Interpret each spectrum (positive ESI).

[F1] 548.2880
83.0501 | 31 (C5H7O+)
209.1311 | 6 (C16H17+)
213.1260 | 6 (C15H17O+)
217.1221 | 6 (C14H17O2+)
227.1414 | 5 (C16H19O+)
231.1003 | 7 (C14H15O3+)
241.1215 | 9 (C16H17O2+)
245.1519 | 5 (C16H21O2+)
255.1369 | 12 (C17H19O2+)
255.1725 | 5 (C18H23O+)
265.1570 | 9 (C19H21O+)
283.1680 | 34 (C19H23O2+)
284.1710 | 6
291.1217 | 16 (C16H19O5+)
293.1515 | 8 (C20H21O2+)
301.1791 | 10 (C19H25O3+)
311.1632 | 41 (C20H23O3+)
312.1655 | 9
329.1731 | 33 (C20H25O4+)
330.1772 | 7
371.1826 | 12 (C22H27O5+)
389.1926 | 7 (C22H29O6+)
431.2057 | 100 (C24H31O7+)
432.2080 | 27
433.2130 | 5
471.2366 | 88 (C27H35O7+ loss of C2H7NO2)
472.2395 | 26
473.2422 | 5
Call: Ion C29H42NO9+, likely [M+NH4]+ of C29H38O9; structure open. Confidence 0.98. RT = 284 s.
Chance of each structure for C29H38O9 [M+NH4]+: CC=C(C)C(=O)OC1C(OC(C)=O)C(C)=CC23OC2(CC(C)C3=O)C(=O)C(C)C(OC(C)=O)C2C1C2(C)C, p=14% | other, p=86%

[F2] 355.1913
121.0656 | 3 (C8H9O+)
143.0841 | 2 (C11H11+)
157.0620 | 2
169.0995 | 2 (C13H13+)
173.1004 | 1
175.0782 | 2
183.1180 | 3 (C14H15+)
197.0923 | 2
203.1041 | 2 (C13H15O2+)
209.1336 | 2 (C16H17+)
211.1090 | 5 (C15H15O+)
225.1246 | 5 (C16H17O+)
227.1051 | 3 (C15H15O2+)
235.1116 | 2 (C17H15O+)
239.1078 | 4 (C16H15O2+)
239.1418 | 2
239.1766 | 3 (C18H23+)
249.1622 | 5 (C19H21+)
253.1238 | 5 (C17H17O2+)
253.1563 | 2 (C18H21O+)
267.1730 | 16 (C19H23O+ loss of C3H4O3)
268.1769 | 4
277.1565 | 8 (C20H21O+ loss of C2H6O3)
295.1670 | 39 (C20H23O2+ loss of C2H4O2)
296.1700 | 8
313.1802 | 5 (C20H25O3+ loss of C2H2O)
339.2061 | 2
355.1873 | 100 (C22H27O4+ precursor)
Call: The ion is C22H27O4+. Confidence 0.99. RT = 298 s

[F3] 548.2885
83.0499 | 20 (C5H7O+)
209.1313 | 4 (C16H17+)
213.1252 | 4 (C15H17O+)
217.1210 | 3
227.1416 | 3
231.0997 | 5 (C14H15O3+)
241.1210 | 6 (C16H17O2+)
255.1368 | 10 (C17H19O2+)
255.1728 | 4
265.1567 | 7 (C19H21O+)
269.1523 | 3
283.1676 | 25 (C19H23O2+)
284.1704 | 5
291.1215 | 13 (C16H19O5+)
293.1521 | 6 (C20H21O2+)
301.1780 | 8 (C19H25O3+)
311.1624 | 31 (C20H23O3+)
312.1655 | 7
329.1735 | 25 (C20H25O4+)
330.1770 | 5
371.1840 | 10 (C22H27O5+)
389.1932 | 5 (C22H29O6+)
431.2061 | 100 (C24H31O7+)
432.2082 | 23
433.2107 | 3
471.2371 | 82 (C27H35O7+ loss of C2H7NO2)
472.2398 | 21
473.2456 | 7
Call: Ion C29H42NO9+, likely [M+NH4]+ of C29H38O9; structure open. Confidence 0.98. RT = 301 s.
Chance of each structure for C29H38O9 [M+NH4]+: CC=C(C)C(=O)OC1C(OC(C)=O)C(C)=CC23OC2(CC(C)C3=O)C(=O)C(C)C(OC(C)=O)C2C1C2(C)C, p=14% | other, p=86%

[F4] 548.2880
83.0501 | 31 (C5H7O+)
209.1308 | 6 (C16H17+)
213.1258 | 6 (C15H17O+)
217.1210 | 5 (C14H17O2+)
227.1411 | 5 (C16H19O+)
231.1003 | 7 (C14H15O3+)
241.1203 | 8 (C16H17O2+)
245.1512 | 5 (C16H21O2+)
255.1359 | 12 (C17H19O2+)
255.1721 | 5 (C18H23O+)
265.1570 | 9 (C19H21O+)
269.1513 | 5 (C18H21O2+)
283.1682 | 35 (C19H23O2+)
284.1703 | 6
291.1204 | 16 (C16H19O5+)
293.1514 | 9 (C20H21O2+)
301.1772 | 11 (C19H25O3+)
311.1624 | 42 (C20H23O3+)
312.1664 | 9
329.1732 | 33 (C20H25O4+)
330.1767 | 7
371.1842 | 13 (C22H27O5+)
389.1939 | 6 (C22H29O6+)
431.2053 | 100 (C24H31O7+)
432.2076 | 25
471.2361 | 81 (C27H35O7+ loss of C2H7NO2)
472.2393 | 25
473.2460 | 7
Call: Ion C29H42NO9+, likely [M+NH4]+ of C29H38O9; structure open. Confidence 0.98. RT = 299 s.
Chance of each structure for C29H38O9 [M+NH4]+: CC=C(C)C(=O)OC1C(OC(C)=O)C(C)=CC23OC2(CC(C)C3=O)C(=O)C(C)C(OC(C)=O)C2C1C2(C)C, p=14% | other, p=86%

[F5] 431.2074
119.0846 | 16 (C9H11+)
135.0834 | 18
151.0756 | 18 (C9H11O2+)
167.0718 | 21
173.0924 | 23
179.0683 | 24 (C10H11O3+)
181.0897 | 16
189.0877 | 22
197.1283 | 16
209.1310 | 32 (C16H17+)
227.1476 | 20
231.1039 | 43
241.1231 | 17 (C16H17O2+)
241.1588 | 23 (C17H21O+)
245.1484 | 18
255.1362 | 17 (C17H19O2+)
255.1685 | 20
265.1549 | 30 (C19H21O+)
283.1666 | 79 (C19H23O2+)
284.1660 | 23
291.1193 | 38 (C16H19O5+)
293.1517 | 17 (C20H21O2+)
301.1778 | 23 (C19H25O3+)
311.1654 | 71 (C20H23O3+)
312.1633 | 34
329.1740 | 51 (C20H25O4+)
371.1800 | 19 (C22H27O5+ loss of C2H4O2)
431.2048 | 100 (C24H31O7+ precursor)
Call: The ion is C24H31O7+. Confidence 0.94. RT = 301 s

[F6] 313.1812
121.0646 | 3 (C8H9O+)
123.0434 | 3 (C7H7O2+)
123.0801 | 6 (C8H11O+)
145.1003 | 3 (C11H13+)
163.1103 | 5 (C11H15O+)
171.0795 | 5 (C12H11O+)
173.0957 | 3 (C12H13O+)
191.1050 | 5 (C12H15O2+)
195.1157 | 3 (C15H15+)
197.1317 | 4 (C15H17+)
199.1099 | 2 (C14H15O+)
207.1154 | 7 (C16H15+)
209.1300 | 3 (C16H17+)
211.1110 | 4 (C15H15O+)
212.1167 | 2
213.1265 | 3 (C15H17O+)
225.1257 | 7 (C16H17O+ loss of C4H8O2)
235.1111 | 3 (C17H15O+ loss of C3H10O2)
237.1254 | 3 (C17H17O+ loss of C3H8O2)
239.1765 | 3 (C18H23+ loss of C2H2O3)
249.1621 | 3 (C19H21+ loss of CH2O2 + H2O)
253.1206 | 5 (C17H17O2+ loss of C3H8O)
267.1721 | 10 (C19H23O+ loss of CH2O2)
277.1571 | 5 (C20H21O+ loss of 2 H2O)
285.1820 | 4 (C19H25O2+ loss of CO)
295.1674 | 21 (C20H23O2+ loss of H2O)
296.1706 | 4
313.1787 | 100 (C20H25O3+ precursor)
Call: Tentative composition C20H25O3+. Confidence 0.74. RT = 298 s

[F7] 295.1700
135.0796 | 6 (C9H11O+)
143.0840 | 4 (C11H11+)
157.1014 | 4 (C12H13+)
159.0787 | 4 (C11H11O+)
161.0581 | 5 (C10H9O2+)
161.0957 | 6 (C11H13O+)
169.0977 | 4
171.0788 | 4 (C12H11O+)
171.1149 | 7 (C13H15+)
173.0947 | 4 (C12H13O+)
197.0971 | 3 (C14H13O+ loss of C6H10O)
199.1121 | 4 (C14H15O+ loss of C6H8O)
207.1141 | 5 (C16H15+ loss of C4H8O2)
211.1116 | 8 (C15H15O+ loss of C5H8O)
221.1332 | 4 (C17H17+ loss of C3H6O2)
223.1104 | 6 (C16H15O+ loss of C4H8O)
225.1248 | 7 (C16H17O+ loss of C4H6O)
239.1034 | 7 (C16H15O2+ loss of C4H8)
239.1405 | 5 (C17H19O+ loss of C3H4O)
239.1773 | 4 (C18H23+ loss of C2O2)
244.1192 | 4
249.1630 | 8 (C19H21+ loss of CH2O2)
253.1185 | 11 (C17H17O2+ loss of C3H6)
267.1733 | 22 (C19H23O+ loss of CO)
268.1734 | 7
277.1557 | 18 (C20H21O+ loss of H2O)
278.1575 | 4
295.1681 | 100 (C20H23O2+ precursor)
Call: Tentative composition C20H23O2+. Confidence 0.80. RT = 292 s

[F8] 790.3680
105.0335 | 40 (C7H5O+)
249.1620 | 13 (C19H21+)
267.1725 | 20 (C19H23O+)
277.1572 | 67 (C20H21O+)
278.1600 | 13
295.1678 | 100 (C20H23O2+)
296.1699 | 20
313.1779 | 37 (C20H25O3+)
337.1775 | 45 (C22H25O3+)
355.1888 | 62 (C22H27O4+)
356.1908 | 14
373.1997 | 21 (C22H29O5+)
397.1980 | 36
398.1997 | 10
399.1949 | 14 (C27H27O3+)
411.2149 | 17 (C25H31O5+)
415.2091 | 44
416.2123 | 11
457.2184 | 25 (C26H33O7+)
459.2139 | 11 (C29H31O5+)
471.2357 | 27 (C27H35O7+)
475.2309 | 19 (C26H35O8+)
531.2556 | 23 (C29H39O9+)
573.2670 | 12
633.2880 | 11 (C33H45O12+)
695.3046 | 12 (C38H47O12+ loss of C2H9NO3)
713.3149 | 25 (C38H49O13+ loss of C2H7NO2)
714.3176 | 11
Call: Ion C40H56NO15+, likely [M+NH4]+ of C40H52O15; structure open. Confidence 0.98. RT = 295 s

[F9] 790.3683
105.0334 | 43 (C7H5O+)
249.1620 | 14 (C19H21+)
267.1726 | 21 (C19H23O+)
277.1567 | 69 (C20H21O+)
278.1606 | 14
295.1678 | 100 (C20H23O2+)
296.1703 | 20
313.1777 | 38 (C20H25O3+)
337.1774 | 46 (C22H25O3+)
338.1815 | 10
355.1884 | 65 (C22H27O4+)
356.1920 | 15
373.1981 | 21
397.1985 | 37
399.1942 | 15 (C27H27O3+)
411.2138 | 16
415.2094 | 45 (C24H31O6+)
416.2122 | 11
457.2206 | 26 (C26H33O7+)
471.2353 | 28 (C27H35O7+)
475.2299 | 20 (C26H35O8+)
489.2449 | 11 (C27H37O8+)
531.2573 | 24
573.2701 | 10
633.2878 | 11 (C33H45O12+)
695.3036 | 14 (C38H47O12+ loss of C2H9NO3)
713.3149 | 24 (C38H49O13+ loss of C2H7NO2)
714.3188 | 11
Call: Ion C40H56NO15+, likely [M+NH4]+ of C40H52O15; structure open. Confidence 0.98. RT = 296 s

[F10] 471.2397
83.0494 | 74 (C5H7O+)
131.0863 | 4 (C10H11+)
171.1114 | 6
181.0953 | 4
203.1060 | 6 (C13H15O2+)
213.1262 | 4 (C15H17O+)
225.1217 | 5
237.1231 | 5
241.1179 | 6
245.1184 | 8 (C15H17O3+)
249.1674 | 4 (C12H25O5+)
251.1363 | 5
255.1358 | 8 (C17H19O2+)
255.1703 | 5
267.1734 | 6 (C19H23O+)
269.1465 | 4
273.1440 | 5
273.1786 | 6
277.1580 | 4 (C20H21O+)
283.1700 | 20 (C19H23O2+)
284.1672 | 5
293.1510 | 5 (C20H21O2+)
295.1674 | 5 (C20H23O2+)
301.1822 | 12 (C19H25O3+)
311.1646 | 35 (C20H23O3+)
313.1758 | 26 (C20H25O3+)
329.1753 | 25 (C20H25O4+)
471.2330 | 100 (C27H35O7+ precursor)
Call: The ion is C27H35O7+. Confidence 0.98. RT = 285 s

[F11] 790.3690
105.0330 | 42 (C7H5O+)
249.1634 | 14 (C19H21+)
267.1738 | 23 (C19H23O+)
277.1573 | 64 (C20H21O+)
278.1602 | 14
295.1678 | 100 (C20H23O2+)
296.1709 | 20
313.1789 | 38 (C20H25O3+)
337.1790 | 46 (C22H25O3+)
338.1808 | 11
355.1888 | 65 (C22H27O4+)
356.1916 | 14
369.2056 | 10 (C23H29O4+)
373.1993 | 21 (C22H29O5+)
397.1999 | 38 (C24H29O5+)
398.2031 | 10
399.1932 | 13 (C27H27O3+)
411.2159 | 15 (C25H31O5+)
415.2115 | 42
457.2213 | 22
459.2137 | 12 (C29H31O5+)
471.2357 | 28 (C27H35O7+)
475.2307 | 21 (C26H35O8+)
531.2567 | 24 (C29H39O9+)
633.2887 | 11 (C33H45O12+)
653.2941 | 10 (C36H45O11+)
695.3054 | 13 (C38H47O12+ loss of C2H9NO3)
713.3143 | 24 (C38H49O13+ loss of C2H7NO2)
Call: Ion C40H56NO15+, likely [M+NH4]+ of C40H52O15; structure open. Confidence 0.98. RT = 279 s

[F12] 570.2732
105.0337 | 86 (C7H5O+)
151.0784 | 14
203.1044 | 14 (C13H15O2+)
213.1273 | 12 (C15H17O+)
217.1185 | 11
231.1000 | 14 (C14H15O3+)
241.1230 | 20 (C16H17O2+)
245.1519 | 12 (C16H21O2+)
255.1352 | 29 (C17H19O2+)
255.1752 | 14 (C18H23O+)
265.1568 | 15 (C19H21O+)
269.1531 | 13 (C18H21O2+)
271.1347 | 12
273.1803 | 15
283.1663 | 55 (C19H23O2+)
291.1230 | 18 (C16H19O5+)
293.1546 | 22 (C20H21O2+)
301.1785 | 25 (C19H25O3+)
311.1615 | 63 (C20H23O3+)
312.1643 | 25
329.1716 | 53 (C20H25O4+)
330.1738 | 18
371.1848 | 16 (C22H27O5+)
431.2039 | 100 (C24H31O7+)
432.2061 | 42
453.2292 | 18 (C27H33O6+)
493.2203 | 86 (C29H33O7+ loss of C2H7NO2)
494.2216 | 23
Call: The ion is C31H40NO9+. Confidence 1.00. RT = 305 s

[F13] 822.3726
105.0333 | 75 (C7H5O+)
106.0293 | 27 (C6H4NO+)
124.0389 | 87 (C6H6NO2+)
249.1656 | 17 (C19H21+)
260.1249 | 17
267.1737 | 42 (C19H23O+)
277.1575 | 50 (C20H21O+)
295.1677 | 100 (C20H23O2+)
296.1703 | 28
313.1789 | 36 (C20H25O3+)
355.1887 | 23 (C22H27O4+)
400.1886 | 23 (C26H26NO3+)
418.1993 | 58 (C26H28NO4+)
436.2105 | 34 (C26H30NO5+)
478.2195 | 41 (C28H32NO6+)
496.2327 | 20
520.2661 | 19 (C31H38NO6+)
578.2724 | 16
580.2919 | 26
598.2961 | 22 (C33H44NO9+)
600.2557 | 16 (C35H38NO8+)
640.3073 | 24
702.3217 | 20 (C40H48NO10+)
760.3264 | 19 (C42H50NO12+ loss of C2H6O2)
761.3314 | 16
762.3456 | 70 (C42H52NO12+ loss of C2H4O2)
763.3508 | 30
822.3679 | 50 (C44H56NO14+ precursor)
Call: Ion C44H56NO14+, likely [M+H]+ of C44H55NO14; structure open. Confidence 0.96. RT = 304 s

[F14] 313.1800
91.0541 | 8 (C7H7+)
109.1033 | 6
121.0625 | 7
123.0785 | 10 (C8H11O+)
131.0830 | 3
149.0216 | 5 (C8H5O3+)
155.0901 | 3
163.1140 | 4
173.1006 | 4
179.0889 | 3
191.1130 | 5
197.1288 | 3
205.0935 | 4
207.1154 | 9 (C16H15+)
225.1263 | 11 (C16H17O+ loss of C4H8O2)
227.1123 | 4
227.1426 | 4 (C16H19O+ loss of C4H6O2)
237.1332 | 4
239.1818 | 6
253.1277 | 5
262.1243 | 3
267.1725 | 12 (C19H23O+ loss of CH2O2)
268.1728 | 4
277.1564 | 7 (C20H21O+ loss of 2 H2O)
285.1894 | 3
295.1684 | 18 (C20H23O2+ loss of H2O)
296.1770 | 3
313.1780 | 100 (C20H25O3+ precursor)
Call: The ion is C20H25O3+. Confidence 0.97. RT = 281 s

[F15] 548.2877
83.0497 | 42 (C5H7O+)
121.0993 | 8 (C9H13+)
125.0582 | 6 (C7H9O2+)
149.0974 | 6 (C10H13O+)
209.1355 | 6 (C9H21O5+)
213.1244 | 6 (C15H17O+)
231.1041 | 6
241.1213 | 10 (C16H17O2+)
245.1536 | 6 (C16H21O2+)
255.1360 | 11 (C17H19O2+)
255.1696 | 7
265.1599 | 8 (C19H21O+)
283.1669 | 32 (C19H23O2+)
291.1223 | 17 (C16H19O5+)
293.1531 | 7 (C20H21O2+)
301.1797 | 6 (C19H25O3+)
311.1623 | 35 (C20H23O3+)
312.1686 | 6
313.1789 | 11 (C20H25O3+)
329.1736 | 28 (C20H25O4+)
330.1762 | 7
371.1824 | 10 (C22H27O5+)
389.1924 | 7 (C22H29O6+)
431.2043 | 100 (C24H31O7+)
432.2093 | 25
433.2176 | 18 (C24H33O7+)
471.2377 | 86 (C27H35O7+ loss of C2H7NO2)
472.2397 | 22
Call: Ion C29H42NO9+, likely [M+NH4]+ of C29H38O9; structure open. Confidence 0.97. RT = 271 s.
Chance of each structure for C29H38O9 [M+NH4]+: CC=C(C)C(=O)OC1C(OC(C)=O)C(C)=CC23OC2(CC(C)C3=O)C(=O)C(C)C(OC(C)=O)C2C1C2(C)C, p=14% | other, p=86%

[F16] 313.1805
109.1010 | 3 (C8H13+)
121.0630 | 4 (C8H9O+)
123.0427 | 3 (C7H7O2+)
123.0789 | 7 (C8H11O+)
135.0809 | 3 (C9H11O+)
163.1107 | 6 (C11H15O+)
171.0787 | 5 (C12H11O+)
173.0928 | 4
183.1173 | 4 (C14H15+)
191.1044 | 5 (C12H15O2+)
197.1316 | 4 (C15H17+)
199.1105 | 4 (C14H15O+)
207.1167 | 6 (C16H15+)
211.1105 | 5 (C15H15O+)
212.1183 | 3
213.1259 | 3 (C15H17O+)
217.1191 | 3 (C14H17O2+ loss of C6H8O)
225.1248 | 8 (C16H17O+ loss of C4H8O2)
225.1571 | 3
235.1114 | 4 (C17H15O+ loss of C3H10O2)
239.1759 | 4 (C18H23+ loss of C2H2O3)
253.1212 | 4 (C17H17O2+ loss of C3H8O)
267.1735 | 11 (C19H23O+ loss of CH2O2)
277.1581 | 8 (C20H21O+ loss of 2 H2O)
285.1887 | 4
295.1669 | 26 (C20H23O2+ loss of H2O)
296.1733 | 3
313.1776 | 100 (C20H25O3+ precursor)
Call: Tentative composition C20H25O3+. Confidence 0.79. RT = 287 s

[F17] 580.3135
135.0819 | 10 (C9H11O+)
149.0939 | 12 (C10H13O+)
161.0938 | 18 (C11H13O+)
187.1103 | 11 (C13H15O+)
201.1273 | 14 (C14H17O+)
213.1243 | 12 (C15H17O+)
225.1247 | 23 (C16H17O+)
229.1229 | 18 (C15H17O2+)
229.1576 | 14 (C16H21O+)
239.1422 | 19 (C17H19O+)
239.1760 | 16 (C18H23+)
243.1391 | 11 (C16H19O2+)
249.1626 | 22 (C19H21+)
253.1541 | 13
267.1727 | 85 (C19H23O+)
277.1544 | 19
285.1810 | 45 (C19H25O2+)
295.1675 | 79 (C20H23O2+)
296.1690 | 14
313.1776 | 100 (C20H25O3+)
314.1826 | 24
331.1853 | 15
355.1868 | 19 (C22H27O4+)
373.1992 | 36 (C22H29O5+)
475.2289 | 90 (C26H35O8+)
476.2400 | 21 (C29H34NO5+)
503.2611 | 92 (C28H39O8+ loss of C2H7NO2)
504.2713 | 26
Call: The ion is C30H46NO10+. Class: Prenol lipids. Confidence 1.00. RT = 303 s

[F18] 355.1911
171.0766 | 2
171.1201 | 2
173.0911 | 2
183.1139 | 1
195.1170 | 2 (C15H15+)
199.1085 | 1
207.1162 | 3 (C16H15+)
211.1069 | 2
217.0869 | 3 (C13H13O3+)
221.1300 | 2 (C17H17+)
225.1247 | 4 (C16H17O+)
227.1041 | 4 (C15H15O2+)
235.1113 | 1 (C17H15O+)
239.1006 | 3
239.1775 | 3 (C18H23+)
249.1624 | 2 (C19H21+)
253.1219 | 5 (C17H17O2+)
262.1333 | 2
267.1723 | 10 (C19H23O+ loss of C3H4O3)
268.1730 | 2
277.1558 | 6 (C20H21O+ loss of C2H6O3)
295.1684 | 26 (C20H23O2+ loss of C2H4O2)
296.1725 | 3
313.1796 | 9 (C20H25O3+ loss of C2H2O)
314.1828 | 2
327.1987 | 1
339.2070 | 2
355.1876 | 100 (C22H27O4+ precursor)
Call: The ion is C22H27O4+. Confidence 1.00. RT = 297 s

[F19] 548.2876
83.0499 | 31 (C5H7O+)
209.1313 | 6 (C16H17+)
213.1253 | 6 (C15H17O+)
217.1216 | 4 (C14H17O2+)
227.1415 | 5 (C16H19O+)
231.1012 | 7 (C14H15O3+)
241.1201 | 9 (C16H17O2+)
245.1144 | 5 (C15H17O3+)
245.1504 | 5 (C16H21O2+)
255.1361 | 12 (C17H19O2+)
265.1569 | 9 (C19H21O+)
283.1674 | 31 (C19H23O2+)
284.1706 | 6
291.1208 | 15 (C16H19O5+)
293.1517 | 9 (C20H21O2+)
301.1779 | 10 (C19H25O3+)
311.1628 | 39 (C20H23O3+)
312.1663 | 10
329.1728 | 33 (C20H25O4+)
330.1771 | 7
371.1817 | 12 (C22H27O5+)
389.1939 | 8 (C22H29O6+)
431.2059 | 100 (C24H31O7+)
432.2078 | 30
433.2144 | 6
471.2363 | 91 (C27H35O7+ loss of C2H7NO2)
472.2396 | 27
473.2413 | 7
Call: Ion C29H42NO9+, likely [M+NH4]+ of C29H38O9; structure open. Confidence 0.98. RT = 282 s.
Chance of each structure for C29H38O9 [M+NH4]+: CC=C(C)C(=O)OC1C(OC(C)=O)C(C)=CC23OC2(CC(C)C3=O)C(=O)C(C)C(OC(C)=O)C2C1C2(C)C, p=14% | other, p=86%

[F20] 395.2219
83.0497 | 100 (C5H7O+)
84.0543 | 4
105.0333 | 4
121.0984 | 4
139.1109 | 4
175.0694 | 4
199.1098 | 3
209.1275 | 3
211.1117 | 5 (C15H15O+)
221.1242 | 4
225.1244 | 10 (C16H17O+)
229.0864 | 39 (C14H13O3+)
230.0858 | 10
233.1253 | 3
239.1049 | 5 (C16H15O2+)
249.1560 | 3
253.1211 | 8 (C17H17O2+)
259.1382 | 3
267.1746 | 14 (C19H23O+)
277.1617 | 8
295.1690 | 42 (C20H23O2+)
296.1694 | 10
311.1261 | 7 (C19H19O4+ loss of C6H12)
313.1777 | 19 (C20H25O3+ loss of C5H6O)
314.1782 | 7
377.2074 | 12 (C25H29O3+ loss of H2O)
378.2078 | 4
395.2187 | 39 (C25H31O4+ precursor)
Call: The ion is C25H31O4+. Confidence 1.00. RT = 294 s

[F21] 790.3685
105.0337 | 38 (C7H5O+)
249.1622 | 15 (C19H21+)
267.1727 | 23 (C19H23O+)
277.1576 | 66 (C20H21O+)
278.1605 | 14
295.1682 | 100 (C20H23O2+)
296.1712 | 17
313.1788 | 35 (C20H25O3+)
319.1682 | 10 (C22H23O2+)
337.1791 | 44 (C22H25O3+)
338.1815 | 10
355.1891 | 61 (C22H27O4+)
356.1923 | 15
373.1998 | 23 (C22H29O5+)
397.2009 | 34
399.1949 | 13 (C27H27O3+)
411.2141 | 13
415.2100 | 39 (C24H31O6+)
417.2086 | 9
457.2194 | 23 (C26H33O7+)
459.2169 | 12
471.2369 | 25
475.2317 | 21
531.2579 | 22
573.2694 | 10
633.2892 | 11 (C33H45O12+)
695.3032 | 14 (C38H47O12+ loss of C2H9NO3)
713.3173 | 21 (C38H49O13+ loss of C2H7NO2)
Call: Ion C40H56NO15+, likely [M+NH4]+ of C40H52O15; structure open. Confidence 0.98. RT = 278 s

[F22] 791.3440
105.0341 | 8 (C7H5O+)
106.0291 | 22 (C6H4NO+)
124.0393 | 38 (C6H6NO2+)
249.1638 | 16 (C19H21+)
267.1740 | 19 (C19H23O+)
277.1581 | 48 (C20H21O+)
278.1614 | 9
295.1683 | 46 (C20H23O2+)
296.1715 | 9
313.1785 | 11
337.1787 | 13
355.1892 | 14
373.2015 | 5
397.1988 | 9
400.1902 | 16 (C26H26NO3+)
401.1944 | 5
415.2112 | 10
418.1999 | 10 (C26H28NO4+)
471.2375 | 6
523.2226 | 10
531.2533 | 13
541.2342 | 15
601.2560 | 6
611.2766 | 13
661.3040 | 10
731.3199 | 16 (C40H47N2O11+ loss of C2H4O2)
732.3252 | 7
791.3408 | 100 (C42H51N2O13+ precursor)
Call: Ion C42H51N2O13+, likely [M+H]+ of C42H50N2O13; structure open. Confidence 0.91. RT = 270 s

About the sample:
Organism: Euphorbia peplus
Instrument: Maxis II q-TOF
Preparation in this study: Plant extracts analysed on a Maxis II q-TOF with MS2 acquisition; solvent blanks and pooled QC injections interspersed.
Project: Various plant parts
Tags: Euphorbia, LC-MS
